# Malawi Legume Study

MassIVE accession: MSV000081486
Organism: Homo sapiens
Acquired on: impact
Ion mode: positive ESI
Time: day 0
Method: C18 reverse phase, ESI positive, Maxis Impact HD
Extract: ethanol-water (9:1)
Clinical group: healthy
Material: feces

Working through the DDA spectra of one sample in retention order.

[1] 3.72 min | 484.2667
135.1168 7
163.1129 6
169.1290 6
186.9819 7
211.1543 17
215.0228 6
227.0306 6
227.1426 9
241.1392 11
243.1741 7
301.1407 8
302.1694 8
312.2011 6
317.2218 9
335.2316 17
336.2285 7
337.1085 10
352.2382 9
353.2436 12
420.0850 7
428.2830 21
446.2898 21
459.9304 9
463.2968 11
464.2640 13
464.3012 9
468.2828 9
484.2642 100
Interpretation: Composition C26H39NNaO6+; not identified further. Another ion of the same compound would help confirm this.
Annotated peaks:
135.1168 C10H15+
163.1129 C11H15O+
227.0306 C11H8NaO4+
243.1741 C17H23O+
301.1407 C16H22NaO4+
336.2285 C21H31NNaO+
353.2436 C22H34NaO2+
484.2642 precursor

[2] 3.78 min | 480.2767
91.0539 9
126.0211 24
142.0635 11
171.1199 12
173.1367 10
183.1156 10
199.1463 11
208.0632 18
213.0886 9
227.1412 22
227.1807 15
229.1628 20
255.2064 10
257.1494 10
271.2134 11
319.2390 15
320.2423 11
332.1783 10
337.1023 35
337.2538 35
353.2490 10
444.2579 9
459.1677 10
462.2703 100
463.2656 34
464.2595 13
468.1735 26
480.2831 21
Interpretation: Composition C26H42NO5S+; not identified further. May be an in-source fragment.
Annotated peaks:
91.0539 C7H7+
126.0211 C2H8NO3S+
171.1199 C10H19S+
173.1367 C10H21S+
183.1156 C14H15+
208.0632 C7H14NO4S+
227.1807 C17H23+
229.1628 C13H25OS+
444.2579 C26H38NO3S+ (2 H2O lost)
462.2703 C26H40NO4S+ (H2O lost)
480.2831 precursor

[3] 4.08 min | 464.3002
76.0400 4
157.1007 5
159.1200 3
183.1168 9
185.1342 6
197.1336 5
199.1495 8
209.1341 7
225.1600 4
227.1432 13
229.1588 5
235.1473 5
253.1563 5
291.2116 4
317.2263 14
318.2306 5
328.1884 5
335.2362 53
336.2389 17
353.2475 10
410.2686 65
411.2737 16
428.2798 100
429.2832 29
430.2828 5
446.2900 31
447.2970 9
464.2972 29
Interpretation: Ion C26H42NO6+, likely [M+H]+ of C26H41NO6; structure open.
Annotated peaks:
76.0400 C2H6NO2+
157.1007 C12H13+
183.1168 C14H15+
197.1336 C15H17+
199.1495 C15H19+
209.1341 C16H17+
227.1432 C16H19O+
229.1588 C16H21O+
235.1473 C18H19+
317.2263 C24H29+
335.2362 C24H31O+
353.2475 C24H33O2+
410.2686 C26H36NO3+ (3 H2O lost)
428.2798 C26H38NO4+ (2 H2O lost)
446.2900 C26H40NO5+ (H2O lost)
464.2972 precursor
Possible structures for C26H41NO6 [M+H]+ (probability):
0.44 7-oxo-glycodeoxycholate, CC(CCC(=O)NCC(=O)O)C1CCC2C3C(=O)CC4CC(O)CCC4(C)C3CC(O)C12C
0.56 none of these
